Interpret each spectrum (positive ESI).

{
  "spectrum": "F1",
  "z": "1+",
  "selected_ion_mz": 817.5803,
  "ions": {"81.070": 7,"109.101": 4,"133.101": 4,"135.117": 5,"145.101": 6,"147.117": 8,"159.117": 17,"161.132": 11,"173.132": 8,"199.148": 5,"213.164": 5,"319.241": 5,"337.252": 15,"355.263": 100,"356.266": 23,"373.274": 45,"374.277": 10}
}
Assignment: Ion formula C48H81O10+; adduct and structure open. Likely class: Steroids and steroid derivatives. Estimated probability 1.00. Retention time: 3.9 min.
Peaks:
- 373.274 = C24H37O3+
- 355.263 = C24H35O2+
- 337.252 = C24H33O+
- 319.241 = C24H31+
- 213.164 = C16H21+
- 199.148 = C15H19+
- 173.132 = C13H17+
- 161.132 = C12H17+
- 159.117 = C12H15+
- 147.117 = C11H15+
- 145.101 = C11H13+
- 135.117 = C10H15+
- 133.101 = C10H13+
- 109.101 = C8H13+
- 81.070 = C6H9+
Possible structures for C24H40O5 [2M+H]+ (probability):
- 0.30 Muricholic acid, CC(CCC(=O)O)C1CCC2C3C(O)C(O)C4CC(O)CCC4(C)C3CCC12C
- 0.70 other

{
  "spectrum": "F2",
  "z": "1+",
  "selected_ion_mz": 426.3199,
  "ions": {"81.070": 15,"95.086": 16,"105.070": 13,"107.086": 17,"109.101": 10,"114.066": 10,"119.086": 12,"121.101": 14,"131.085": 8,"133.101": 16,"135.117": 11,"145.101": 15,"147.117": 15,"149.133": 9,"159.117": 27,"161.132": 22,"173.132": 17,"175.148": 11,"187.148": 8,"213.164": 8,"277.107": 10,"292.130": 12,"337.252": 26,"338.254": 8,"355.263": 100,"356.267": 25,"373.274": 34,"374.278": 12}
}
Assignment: Ion formula C24H44NO5+; adduct and structure open. Likely class: Steroids and steroid derivatives. Estimated probability 1.00. Retention time: 3.9 min.
Peaks:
- 373.274 = C24H37O3+ (2 H2O + NH3 lost)
- 355.263 = C24H35O2+ (H9NO3 lost)
- 337.252 = C24H33O+ (H11NO4 lost)
- 213.164 = C16H21+
- 187.148 = C14H19+
- 175.148 = C13H19+
- 173.132 = C13H17+
- 161.132 = C12H17+
- 159.117 = C12H15+
- 149.133 = C11H17+
- 147.117 = C11H15+
- 145.101 = C11H13+
- 135.117 = C10H15+
- 133.101 = C10H13+
- 131.085 = C10H11+
- 121.101 = C9H13+
- 119.086 = C9H11+
- 109.101 = C8H13+
- 107.086 = C8H11+
- 105.070 = C8H9+
- 95.086 = C7H11+
- 81.070 = C6H9+

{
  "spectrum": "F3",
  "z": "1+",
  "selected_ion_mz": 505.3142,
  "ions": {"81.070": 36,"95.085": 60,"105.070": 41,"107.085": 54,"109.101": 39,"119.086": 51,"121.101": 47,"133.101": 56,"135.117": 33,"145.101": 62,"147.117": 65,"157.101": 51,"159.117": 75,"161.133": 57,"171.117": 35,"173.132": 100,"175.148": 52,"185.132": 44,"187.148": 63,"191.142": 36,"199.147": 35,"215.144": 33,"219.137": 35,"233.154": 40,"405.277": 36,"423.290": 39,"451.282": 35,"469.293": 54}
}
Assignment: Likely formula C29H44O7 ([M+H]+, ion C29H45O7+). Estimated probability 0.86. Retention time: 3.9 min.
Peaks:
- 469.293 = C29H41O5+ (2 H2O lost)
- 451.282 = C29H39O4+ (3 H2O lost)
- 423.290 = C28H39O3+ (CH6O4 lost)
- 405.277 = C28H37O2+ (CH8O5 lost)
- 233.154 = C15H21O2+
- 219.137 = C14H19O2+
- 215.144 = C15H19O+
- 199.147 = C15H19+
- 191.142 = C13H19O+
- 187.148 = C14H19+
- 185.132 = C14H17+
- 175.148 = C13H19+
- 173.132 = C13H17+
- 171.117 = C13H15+
- 161.133 = C12H17+
- 159.117 = C12H15+
- 157.101 = C12H13+
- 147.117 = C11H15+
- 145.101 = C11H13+
- 135.117 = C10H15+
- 133.101 = C10H13+
- 121.101 = C9H13+
- 119.086 = C9H11+
- 109.101 = C8H13+
- 107.085 = C8H11+
- 105.070 = C8H9+
- 95.085 = C7H11+
- 81.070 = C6H9+

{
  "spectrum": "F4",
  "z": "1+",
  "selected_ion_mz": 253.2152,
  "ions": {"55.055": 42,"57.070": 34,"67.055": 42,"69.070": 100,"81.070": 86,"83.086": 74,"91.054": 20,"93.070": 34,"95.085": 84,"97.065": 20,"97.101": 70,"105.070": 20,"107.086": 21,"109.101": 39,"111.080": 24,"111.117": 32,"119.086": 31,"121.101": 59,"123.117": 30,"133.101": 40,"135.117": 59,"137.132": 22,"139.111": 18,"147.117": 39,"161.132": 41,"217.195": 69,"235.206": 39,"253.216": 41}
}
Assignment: Ion formula C16H29O2+; adduct and structure open. Estimated probability 1.00. Retention time: 3.9 min.
Peaks:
- 253.216 = precursor
- 235.206 = C16H27O+ (H2O lost)
- 217.195 = C16H25+ (2 H2O lost)
- 139.111 = C9H15O+ (C7H14O lost)
- 137.132 = C10H17+ (C6H12O2 lost)
- 135.117 = C10H15+ (C6H14O2 lost)
- 133.101 = C10H13+ (C6H16O2 lost)
- 123.117 = C9H15+ (C7H14O2 lost)
- 121.101 = C9H13+ (C7H16O2 lost)
- 119.086 = C9H11+ (C7H18O2 lost)
- 111.117 = C8H15+ (C8H14O2 lost)
- 111.080 = C7H11O+ (C9H18O lost)
- 109.101 = C8H13+ (C8H16O2 lost)
- 107.086 = C8H11+ (C8H18O2 lost)
- 105.070 = C8H9+ (C8H20O2 lost)
- 97.101 = C7H13+ (C9H16O2 lost)
- 97.065 = C6H9O+ (C10H20O lost)
- 95.085 = C7H11+ (C9H18O2 lost)
- 93.070 = C7H9+ (C9H20O2 lost)
- 91.054 = C7H7+ (C9H22O2 lost)
- 83.086 = C6H11+ (C10H18O2 lost)
- 81.070 = C6H9+ (C10H20O2 lost)
- 69.070 = C5H9+ (C11H20O2 lost)
- 67.055 = C5H7+ (C11H22O2 lost)
- 57.070 = C4H9+ (C12H20O2 lost)
- 55.055 = C4H7+ (C12H22O2 lost)

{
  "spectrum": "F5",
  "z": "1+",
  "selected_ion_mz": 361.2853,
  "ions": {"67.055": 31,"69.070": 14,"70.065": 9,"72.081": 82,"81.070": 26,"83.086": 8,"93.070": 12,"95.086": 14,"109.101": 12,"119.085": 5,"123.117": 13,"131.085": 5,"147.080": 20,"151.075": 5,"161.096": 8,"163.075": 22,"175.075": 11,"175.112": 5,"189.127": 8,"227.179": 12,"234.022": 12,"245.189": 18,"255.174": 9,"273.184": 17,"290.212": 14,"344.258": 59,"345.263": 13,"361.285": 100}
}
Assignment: Ion formula probably C22H37N2O2+. Estimated probability 0.79. Retention time: 3.9 min.
Peaks:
- 361.285 = precursor
- 344.258 = C22H34NO2+ (NH3 lost)
- 290.212 = C18H28NO2+ (C4H9N lost)
- 273.184 = C18H25O2+ (C4H12N2 lost)
- 245.189 = C17H25O+ (C5H12N2O lost)
- 227.179 = C17H23+ (C5H14N2O2 lost)
- 189.127 = C13H17O+ (C9H20N2O lost)
- 175.112 = C12H15O+ (C10H22N2O lost)
- 175.075 = C11H11O2+ (C11H26N2 lost)
- 163.075 = C10H11O2+ (C12H26N2 lost)
- 161.096 = C11H13O+
- 151.075 = C9H11O2+
- 147.080 = C10H11O+
- 131.085 = C10H11+
- 123.117 = C9H15+
- 119.085 = C9H11+
- 109.101 = C8H13+
- 95.086 = C7H11+
- 93.070 = C7H9+
- 83.086 = C6H11+
- 81.070 = C6H9+
- 72.081 = C4H10N+
- 70.065 = C4H8N+
- 69.070 = C5H9+
- 67.055 = C5H7+

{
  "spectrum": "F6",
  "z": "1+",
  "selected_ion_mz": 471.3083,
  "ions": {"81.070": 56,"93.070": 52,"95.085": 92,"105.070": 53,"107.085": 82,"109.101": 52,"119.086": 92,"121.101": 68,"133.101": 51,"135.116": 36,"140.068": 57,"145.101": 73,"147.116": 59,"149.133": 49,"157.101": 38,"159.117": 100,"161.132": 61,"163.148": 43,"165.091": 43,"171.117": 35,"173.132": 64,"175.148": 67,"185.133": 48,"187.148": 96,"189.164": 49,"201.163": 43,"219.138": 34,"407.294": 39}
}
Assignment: Likely formula C29H42O5 ([M+H]+, ion C29H43O5+). Estimated probability 0.83. Retention time: 3.9 min.
Peaks:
- 407.294 = C28H39O2+ (CH2O2 + H2O lost)
- 219.138 = C14H19O2+
- 201.163 = C15H21+
- 189.164 = C14H21+
- 187.148 = C14H19+
- 185.133 = C14H17+
- 175.148 = C13H19+
- 173.132 = C13H17+
- 171.117 = C13H15+
- 165.091 = C10H13O2+
- 163.148 = C12H19+
- 161.132 = C12H17+
- 159.117 = C12H15+
- 157.101 = C12H13+
- 149.133 = C11H17+
- 147.116 = C11H15+
- 145.101 = C11H13+
- 135.116 = C10H15+
- 133.101 = C10H13+
- 121.101 = C9H13+
- 119.086 = C9H11+
- 109.101 = C8H13+
- 107.085 = C8H11+
- 105.070 = C8H9+
- 95.085 = C7H11+
- 93.070 = C7H9+
- 81.070 = C6H9+

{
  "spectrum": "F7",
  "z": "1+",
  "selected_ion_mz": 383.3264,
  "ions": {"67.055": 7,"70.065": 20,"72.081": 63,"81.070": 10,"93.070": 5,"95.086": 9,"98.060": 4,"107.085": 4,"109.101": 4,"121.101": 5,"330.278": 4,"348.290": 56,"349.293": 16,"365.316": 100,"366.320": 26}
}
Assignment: Likely formula C22H42N2O3 ([M+H]+, ion C22H43N2O3+). Estimated probability 0.97. Retention time: 4.0 min.
Peaks:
- 365.316 = C22H41N2O2+ (H2O lost)
- 348.290 = C22H38NO2+ (H2O + NH3 lost)
- 330.278 = C22H36NO+ (2 H2O + NH3 lost)
- 121.101 = C9H13+
- 109.101 = C8H13+
- 107.085 = C8H11+
- 98.060 = C5H8NO+
- 95.086 = C7H11+
- 93.070 = C7H9+
- 81.070 = C6H9+
- 72.081 = C4H10N+
- 70.065 = C4H8N+
- 67.055 = C5H7+

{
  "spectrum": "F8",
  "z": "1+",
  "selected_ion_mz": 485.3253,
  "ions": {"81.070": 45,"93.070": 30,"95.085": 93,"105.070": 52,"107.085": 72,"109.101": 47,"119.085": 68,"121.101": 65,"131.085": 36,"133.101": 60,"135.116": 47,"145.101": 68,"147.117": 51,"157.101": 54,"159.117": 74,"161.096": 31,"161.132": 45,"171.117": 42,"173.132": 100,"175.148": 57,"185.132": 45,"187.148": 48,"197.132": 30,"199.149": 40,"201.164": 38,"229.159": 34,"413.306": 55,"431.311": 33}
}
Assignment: Ion formula C30H45O5+; adduct and structure open. Estimated probability 1.00. Retention time: 4.0 min.
Peaks:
- 413.306 = C27H41O3+ (C3H4O2 lost)
- 229.159 = C16H21O+
- 201.164 = C15H21+
- 199.149 = C15H19+
- 197.132 = C15H17+
- 187.148 = C14H19+
- 185.132 = C14H17+
- 175.148 = C13H19+
- 173.132 = C13H17+
- 171.117 = C13H15+
- 161.132 = C12H17+
- 161.096 = C11H13O+
- 159.117 = C12H15+
- 157.101 = C12H13+
- 147.117 = C11H15+
- 145.101 = C11H13+
- 135.116 = C10H15+
- 133.101 = C10H13+
- 131.085 = C10H11+
- 121.101 = C9H13+
- 119.085 = C9H11+
- 109.101 = C8H13+
- 107.085 = C8H11+
- 105.070 = C8H9+
- 95.085 = C7H11+
- 93.070 = C7H9+
- 81.070 = C6H9+

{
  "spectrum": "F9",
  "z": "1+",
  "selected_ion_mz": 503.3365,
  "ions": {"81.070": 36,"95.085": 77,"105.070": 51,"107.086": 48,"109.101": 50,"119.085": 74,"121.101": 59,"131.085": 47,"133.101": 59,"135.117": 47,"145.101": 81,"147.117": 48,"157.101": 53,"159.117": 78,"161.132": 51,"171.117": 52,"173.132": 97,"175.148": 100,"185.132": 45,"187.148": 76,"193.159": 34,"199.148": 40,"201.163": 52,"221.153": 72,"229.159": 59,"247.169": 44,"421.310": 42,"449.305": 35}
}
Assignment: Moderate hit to ilexgeninA, C12(C(=O)O)CCC(C)C(C)(O)C1C1=CCC3C4(C)CCC(O)C(C)(C(=O)O)C4CCC3(C)C1(C)CC2; C30H46O6 as [M+H]+. The formula is firmer than the structure. Retention time: 4.0 min.
Peaks:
- 421.310 = C29H41O2+ (CH6O4 lost)
- 247.169 = C16H23O2+
- 221.153 = C14H21O2+
- 201.163 = C15H21+
- 199.148 = C15H19+
- 193.159 = C13H21O+
- 187.148 = C14H19+
- 185.132 = C14H17+
- 175.148 = C13H19+
- 173.132 = C13H17+
- 171.117 = C13H15+
- 161.132 = C12H17+
- 159.117 = C12H15+
- 157.101 = C12H13+
- 147.117 = C11H15+
- 145.101 = C11H13+
- 135.117 = C10H15+
- 133.101 = C10H13+
- 131.085 = C10H11+
- 121.101 = C9H13+
- 119.085 = C9H11+
- 109.101 = C8H13+
- 107.086 = C8H11+
- 105.070 = C8H9+
- 95.085 = C7H11+
- 81.070 = C6H9+

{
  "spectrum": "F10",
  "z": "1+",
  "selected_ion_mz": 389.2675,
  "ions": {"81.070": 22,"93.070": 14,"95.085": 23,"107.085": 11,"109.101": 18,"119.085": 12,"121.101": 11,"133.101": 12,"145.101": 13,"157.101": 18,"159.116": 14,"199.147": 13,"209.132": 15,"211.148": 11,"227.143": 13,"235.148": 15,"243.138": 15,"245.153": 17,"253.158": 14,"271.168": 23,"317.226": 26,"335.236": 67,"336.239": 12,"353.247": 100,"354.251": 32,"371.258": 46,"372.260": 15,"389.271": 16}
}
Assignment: Ion formula C24H37O4+; adduct and structure open. Likely class: Steroids and steroid derivatives. Estimated probability 1.00. Retention time: 4.0 min.
Peaks:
- 389.271 = precursor
- 371.258 = C24H35O3+ (H2O lost)
- 353.247 = C24H33O2+ (2 H2O lost)
- 335.236 = C24H31O+ (3 H2O lost)
- 317.226 = C24H29+ (H8O4 lost)
- 271.168 = C18H23O2+ (C6H14O2 lost)
- 245.153 = C16H21O2+ (C8H16O2 lost)
- 243.138 = C16H19O2+ (C8H18O2 lost)
- 227.143 = C16H19O+ (C8H18O3 lost)
- 211.148 = C16H19+ (C8H18O4 lost)
- 209.132 = C16H17+ (C8H20O4 lost)
- 199.147 = C15H19+ (C9H18O4 lost)
- 159.116 = C12H15+
- 157.101 = C12H13+
- 145.101 = C11H13+
- 133.101 = C10H13+
- 121.101 = C9H13+
- 119.085 = C9H11+
- 109.101 = C8H13+
- 107.085 = C8H11+
- 95.085 = C7H11+
- 93.070 = C7H9+
- 81.070 = C6H9+

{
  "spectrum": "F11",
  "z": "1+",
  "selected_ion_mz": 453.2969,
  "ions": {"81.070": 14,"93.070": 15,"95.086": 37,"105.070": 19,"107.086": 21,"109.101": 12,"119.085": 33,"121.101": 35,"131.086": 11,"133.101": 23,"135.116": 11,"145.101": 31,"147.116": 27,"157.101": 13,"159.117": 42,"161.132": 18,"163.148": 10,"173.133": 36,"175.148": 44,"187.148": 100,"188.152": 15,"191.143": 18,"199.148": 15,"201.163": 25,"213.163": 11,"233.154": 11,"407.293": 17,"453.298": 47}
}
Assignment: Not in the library, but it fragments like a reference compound (CC1(C(=O)O)CCC2(C)CCC3(C)C(=C2C1)CC(=O)C1C2(C)CCC(=O)C(C)(C)C2CCC13C) offset by -16.0313 = -CH4. Likely C29H40O4, observed as [M+H]+. The link is tentative. Retention time: 4.0 min.
Peaks:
- 453.298 = precursor
- 407.293 = C28H39O2+ (CH2O2 lost)
- 199.148 = C15H19+
- 187.148 = C14H19+
- 175.148 = C13H19+
- 173.133 = C13H17+
- 163.148 = C12H19+
- 161.132 = C12H17+
- 159.117 = C12H15+
- 157.101 = C12H13+
- 147.116 = C11H15+
- 145.101 = C11H13+
- 135.116 = C10H15+
- 133.101 = C10H13+
- 131.086 = C10H11+
- 121.101 = C9H13+
- 119.085 = C9H11+
- 109.101 = C8H13+
- 107.086 = C8H11+
- 105.070 = C8H9+
- 95.086 = C7H11+
- 93.070 = C7H9+
- 81.070 = C6H9+

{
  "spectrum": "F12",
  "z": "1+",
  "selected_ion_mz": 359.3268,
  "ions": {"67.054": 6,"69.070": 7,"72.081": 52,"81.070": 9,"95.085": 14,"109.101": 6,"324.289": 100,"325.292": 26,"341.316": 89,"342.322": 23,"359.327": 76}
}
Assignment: Likely formula C20H42N2O3 ([M+H]+, ion C20H43N2O3+). Estimated probability 1.00. Retention time: 4.0 min.
Peaks:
- 359.327 = precursor
- 341.316 = C20H41N2O2+ (H2O lost)
- 324.289 = C20H38NO2+ (H2O + NH3 lost)
- 109.101 = C8H13+
- 95.085 = C7H11+
- 81.070 = C6H9+
- 72.081 = C4H10N+
- 69.070 = C5H9+
- 67.054 = C5H7+
Possible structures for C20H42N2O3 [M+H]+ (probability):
- 0.09 NCCCCNC(=O)CCCCCCCCC(O)CCCCCCO (in silico)
- 0.07 NCCCCNC(=O)CCCCCCCC(O)CCCCCCCO (in silico)
- 0.84 other

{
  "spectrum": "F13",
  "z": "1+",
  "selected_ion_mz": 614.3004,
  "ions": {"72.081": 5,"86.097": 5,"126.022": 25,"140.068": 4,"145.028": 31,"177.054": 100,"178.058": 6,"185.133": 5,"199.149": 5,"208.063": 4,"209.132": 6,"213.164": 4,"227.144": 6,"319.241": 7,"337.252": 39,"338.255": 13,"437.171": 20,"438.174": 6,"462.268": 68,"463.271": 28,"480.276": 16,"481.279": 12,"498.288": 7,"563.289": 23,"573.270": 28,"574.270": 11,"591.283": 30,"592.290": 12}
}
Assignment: No annotation. Retention time: 4.0 min.

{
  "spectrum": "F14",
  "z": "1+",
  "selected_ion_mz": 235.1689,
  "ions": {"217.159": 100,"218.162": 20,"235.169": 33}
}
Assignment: Ion formula C15H23O2+; adduct and structure open. Estimated probability 1.00. Retention time: 4.0 min.
Peaks:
- 235.169 = precursor
- 217.159 = C15H21O+ (H2O lost)

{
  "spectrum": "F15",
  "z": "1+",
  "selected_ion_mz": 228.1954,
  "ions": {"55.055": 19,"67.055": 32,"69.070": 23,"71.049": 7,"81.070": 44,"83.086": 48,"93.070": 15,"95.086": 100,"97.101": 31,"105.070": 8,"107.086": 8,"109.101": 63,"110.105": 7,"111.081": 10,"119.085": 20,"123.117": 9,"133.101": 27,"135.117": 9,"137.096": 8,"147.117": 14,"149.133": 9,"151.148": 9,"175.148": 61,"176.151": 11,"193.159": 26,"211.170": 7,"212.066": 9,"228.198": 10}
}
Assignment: Ion formula C13H26NO2+; adduct and structure open. Estimated probability 1.00. Retention time: 4.0 min.
Peaks:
- 228.198 = precursor
- 211.170 = C13H23O2+ (NH3 lost)
- 193.159 = C13H21O+ (H2O + NH3 lost)
- 175.148 = C13H19+ (2 H2O + NH3 lost)
- 151.148 = C11H19+ (C2H7NO2 lost)
- 149.133 = C11H17+ (C2H9NO2 lost)
- 147.117 = C11H15+ (C2H11NO2 lost)
- 135.117 = C10H15+ (C3H11NO2 lost)
- 133.101 = C10H13+ (C3H13NO2 lost)
- 123.117 = C9H15+ (C4H11NO2 lost)
- 119.085 = C9H11+ (C4H15NO2 lost)
- 111.081 = C7H11O+ (C6H15NO lost)
- 109.101 = C8H13+ (C5H13NO2 lost)
- 107.086 = C8H11+ (C5H15NO2 lost)
- 105.070 = C8H9+ (C5H17NO2 lost)
- 97.101 = C7H13+ (C6H13NO2 lost)
- 95.086 = C7H11+ (C6H15NO2 lost)
- 93.070 = C7H9+ (C6H17NO2 lost)
- 83.086 = C6H11+ (C7H15NO2 lost)
- 81.070 = C6H9+ (C7H17NO2 lost)
- 71.049 = C4H7O+ (C9H19NO lost)
- 69.070 = C5H9+ (C8H17NO2 lost)
- 67.055 = C5H7+ (C8H19NO2 lost)
- 55.055 = C4H7+ (C9H19NO2 lost)

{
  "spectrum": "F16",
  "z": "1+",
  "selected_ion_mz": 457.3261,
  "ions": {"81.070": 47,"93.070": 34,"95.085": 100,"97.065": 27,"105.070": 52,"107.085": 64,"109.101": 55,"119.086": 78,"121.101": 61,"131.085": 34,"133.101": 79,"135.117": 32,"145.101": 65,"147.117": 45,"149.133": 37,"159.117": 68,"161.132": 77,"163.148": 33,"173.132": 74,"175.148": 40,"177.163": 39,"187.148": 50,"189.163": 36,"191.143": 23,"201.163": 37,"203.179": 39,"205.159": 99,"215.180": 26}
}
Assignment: Ion formula C29H45O4+; adduct and structure open. Estimated probability 1.00. Retention time: 4.0 min.
Peaks:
- 215.180 = C16H23+
- 205.159 = C14H21O+
- 203.179 = C15H23+
- 201.163 = C15H21+
- 191.143 = C13H19O+
- 189.163 = C14H21+
- 187.148 = C14H19+
- 177.163 = C13H21+
- 175.148 = C13H19+
- 173.132 = C13H17+
- 163.148 = C12H19+
- 161.132 = C12H17+
- 159.117 = C12H15+
- 149.133 = C11H17+
- 147.117 = C11H15+
- 145.101 = C11H13+
- 135.117 = C10H15+
- 133.101 = C10H13+
- 131.085 = C10H11+
- 121.101 = C9H13+
- 119.086 = C9H11+
- 109.101 = C8H13+
- 107.085 = C8H11+
- 105.070 = C8H9+
- 97.065 = C6H9O+
- 95.085 = C7H11+
- 93.070 = C7H9+
- 81.070 = C6H9+

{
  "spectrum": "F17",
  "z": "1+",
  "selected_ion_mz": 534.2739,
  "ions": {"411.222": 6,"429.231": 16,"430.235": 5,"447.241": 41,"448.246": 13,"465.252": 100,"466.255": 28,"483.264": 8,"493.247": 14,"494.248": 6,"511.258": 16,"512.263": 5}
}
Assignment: Unknown. Retention time: 4.0 min.

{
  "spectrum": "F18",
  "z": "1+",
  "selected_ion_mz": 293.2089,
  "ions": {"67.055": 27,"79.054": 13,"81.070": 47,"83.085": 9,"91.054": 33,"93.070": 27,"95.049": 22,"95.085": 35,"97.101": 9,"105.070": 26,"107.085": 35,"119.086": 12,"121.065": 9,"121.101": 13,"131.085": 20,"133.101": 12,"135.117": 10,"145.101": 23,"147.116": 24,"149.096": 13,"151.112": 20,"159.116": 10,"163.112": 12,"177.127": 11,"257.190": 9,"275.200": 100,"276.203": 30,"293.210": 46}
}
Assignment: Ion formula C18H29O3+; adduct and structure open. Likely class: Fatty Acyls. Estimated probability 1.00. Retention time: 4.1 min.
Peaks:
- 293.210 = precursor
- 275.200 = C18H27O2+ (H2O lost)
- 257.190 = C18H25O+ (2 H2O lost)
- 177.127 = C12H17O+ (C6H12O2 lost)
- 163.112 = C11H15O+ (C7H14O2 lost)
- 159.116 = C12H15+ (C6H14O3 lost)
- 151.112 = C10H15O+ (C8H14O2 lost)
- 149.096 = C10H13O+ (C8H16O2 lost)
- 147.116 = C11H15+ (C7H14O3 lost)
- 145.101 = C11H13+ (C7H16O3 lost)
- 135.117 = C10H15+ (C8H14O3 lost)
- 133.101 = C10H13+ (C8H16O3 lost)
- 131.085 = C10H11+ (C8H18O3 lost)
- 121.101 = C9H13+ (C9H16O3 lost)
- 121.065 = C8H9O+ (C10H20O2 lost)
- 119.086 = C9H11+ (C9H18O3 lost)
- 107.085 = C8H11+ (C10H18O3 lost)
- 105.070 = C8H9+ (C10H20O3 lost)
- 97.101 = C7H13+ (C11H16O3 lost)
- 95.085 = C7H11+ (C11H18O3 lost)
- 95.049 = C6H7O+ (C12H22O2 lost)
- 93.070 = C7H9+
- 91.054 = C7H7+
- 83.085 = C6H11+
- 81.070 = C6H9+
- 79.054 = C6H7+
- 67.055 = C5H7+

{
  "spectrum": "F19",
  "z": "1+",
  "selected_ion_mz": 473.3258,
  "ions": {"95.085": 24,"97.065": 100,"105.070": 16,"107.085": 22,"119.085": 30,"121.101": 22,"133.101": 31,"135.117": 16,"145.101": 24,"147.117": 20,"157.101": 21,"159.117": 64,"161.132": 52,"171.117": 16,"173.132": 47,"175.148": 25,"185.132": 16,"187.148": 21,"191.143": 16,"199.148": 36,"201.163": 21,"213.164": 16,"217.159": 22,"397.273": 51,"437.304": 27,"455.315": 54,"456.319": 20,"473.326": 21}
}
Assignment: Ion formula C29H45O5+; adduct and structure open. Estimated probability 1.00. Retention time: 4.1 min.
Peaks:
- 473.326 = precursor
- 455.315 = C29H43O4+ (H2O lost)
- 437.304 = C29H41O3+ (2 H2O lost)
- 397.273 = C26H37O3+ (C3H8O2 lost)
- 217.159 = C15H21O+
- 213.164 = C16H21+
- 201.163 = C15H21+
- 199.148 = C15H19+
- 191.143 = C13H19O+
- 187.148 = C14H19+
- 185.132 = C14H17+
- 175.148 = C13H19+
- 173.132 = C13H17+
- 171.117 = C13H15+
- 161.132 = C12H17+
- 159.117 = C12H15+
- 157.101 = C12H13+
- 147.117 = C11H15+
- 145.101 = C11H13+
- 135.117 = C10H15+
- 133.101 = C10H13+
- 121.101 = C9H13+
- 119.085 = C9H11+
- 107.085 = C8H11+
- 105.070 = C8H9+
- 97.065 = C6H9O+
- 95.085 = C7H11+

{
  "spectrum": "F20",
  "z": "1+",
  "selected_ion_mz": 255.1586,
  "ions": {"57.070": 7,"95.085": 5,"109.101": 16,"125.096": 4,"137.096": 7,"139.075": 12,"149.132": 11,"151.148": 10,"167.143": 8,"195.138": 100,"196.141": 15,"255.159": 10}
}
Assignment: Likely formula C14H22O4 ([M+H]+, ion C14H23O4+). Estimated probability 0.90. Retention time: 4.2 min.
Peaks:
- 255.159 = precursor
- 195.138 = C12H19O2+ (C2H4O2 lost)
- 167.143 = C11H19O+ (C3H4O3 lost)
- 151.148 = C11H19+ (C3H4O4 lost)
- 149.132 = C11H17+ (C3H6O4 lost)
- 139.075 = C8H11O2+ (C6H12O2 lost)
- 137.096 = C9H13O+ (C5H10O3 lost)
- 125.096 = C8H13O+ (C6H10O3 lost)
- 109.101 = C8H13+ (C6H10O4 lost)
- 95.085 = C7H11+ (C7H12O4 lost)
- 57.070 = C4H9+ (C10H14O4 lost)

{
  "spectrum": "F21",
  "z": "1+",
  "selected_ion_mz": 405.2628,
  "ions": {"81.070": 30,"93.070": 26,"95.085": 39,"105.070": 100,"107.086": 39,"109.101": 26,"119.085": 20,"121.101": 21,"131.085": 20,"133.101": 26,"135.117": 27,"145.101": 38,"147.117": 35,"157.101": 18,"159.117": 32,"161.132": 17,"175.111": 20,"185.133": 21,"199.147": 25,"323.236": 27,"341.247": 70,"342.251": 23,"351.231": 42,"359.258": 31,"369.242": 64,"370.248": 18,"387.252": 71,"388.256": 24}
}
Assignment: Ion formula C24H37O5+; adduct and structure open. Likely class: Steroids and steroid derivatives. Estimated probability 1.00. Retention time: 4.2 min.
Peaks:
- 387.252 = C24H35O4+ (H2O lost)
- 369.242 = C24H33O3+ (2 H2O lost)
- 359.258 = C23H35O3+ (CH2O2 lost)
- 351.231 = C24H31O2+ (3 H2O lost)
- 341.247 = C23H33O2+ (CH2O2 + H2O lost)
- 323.236 = C23H31O+ (CH6O4 lost)
- 199.147 = C15H19+
- 185.133 = C14H17+
- 175.111 = C12H15O+
- 161.132 = C12H17+
- 159.117 = C12H15+
- 157.101 = C12H13+
- 147.117 = C11H15+
- 145.101 = C11H13+
- 135.117 = C10H15+
- 133.101 = C10H13+
- 131.085 = C10H11+
- 121.101 = C9H13+
- 119.085 = C9H11+
- 109.101 = C8H13+
- 107.086 = C8H11+
- 105.070 = C8H9+
- 95.085 = C7H11+
- 93.070 = C7H9+
- 81.070 = C6H9+

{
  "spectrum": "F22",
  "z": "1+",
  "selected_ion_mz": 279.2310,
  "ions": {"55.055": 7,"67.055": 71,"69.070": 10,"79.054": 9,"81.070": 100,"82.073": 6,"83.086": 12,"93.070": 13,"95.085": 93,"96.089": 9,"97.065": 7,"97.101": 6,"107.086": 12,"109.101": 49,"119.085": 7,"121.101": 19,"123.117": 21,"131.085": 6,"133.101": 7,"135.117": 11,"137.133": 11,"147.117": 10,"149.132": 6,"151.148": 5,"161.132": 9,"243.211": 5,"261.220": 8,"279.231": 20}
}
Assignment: Ion formula C18H31O2+; adduct and structure open. Estimated probability 1.00. Retention time: 4.2 min.
Peaks:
- 279.231 = precursor
- 261.220 = C18H29O+ (H2O lost)
- 243.211 = C18H27+ (2 H2O lost)
- 161.132 = C12H17+ (C6H14O2 lost)
- 151.148 = C11H19+ (C7H12O2 lost)
- 149.132 = C11H17+ (C7H14O2 lost)
- 147.117 = C11H15+ (C7H16O2 lost)
- 137.133 = C10H17+ (C8H14O2 lost)
- 135.117 = C10H15+ (C8H16O2 lost)
- 133.101 = C10H13+ (C8H18O2 lost)
- 131.085 = C10H11+ (C8H20O2 lost)
- 123.117 = C9H15+ (C9H16O2 lost)
- 121.101 = C9H13+ (C9H18O2 lost)
- 119.085 = C9H11+ (C9H20O2 lost)
- 109.101 = C8H13+ (C10H18O2 lost)
- 107.086 = C8H11+ (C10H20O2 lost)
- 97.101 = C7H13+ (C11H18O2 lost)
- 97.065 = C6H9O+ (C12H22O lost)
- 95.085 = C7H11+ (C11H20O2 lost)
- 93.070 = C7H9+ (C11H22O2 lost)
- 83.086 = C6H11+ (C12H20O2 lost)
- 81.070 = C6H9+ (C12H22O2 lost)
- 79.054 = C6H7+
- 69.070 = C5H9+
- 67.055 = C5H7+
- 55.055 = C4H7+

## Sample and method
Organism: Mus musculus
MS platform: Q Exactive
Preparation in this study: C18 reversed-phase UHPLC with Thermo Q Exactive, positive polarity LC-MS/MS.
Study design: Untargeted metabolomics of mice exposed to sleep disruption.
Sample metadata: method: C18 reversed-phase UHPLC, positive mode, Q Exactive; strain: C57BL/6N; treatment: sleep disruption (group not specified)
Dataset: ONR MouseStudy
MassIVE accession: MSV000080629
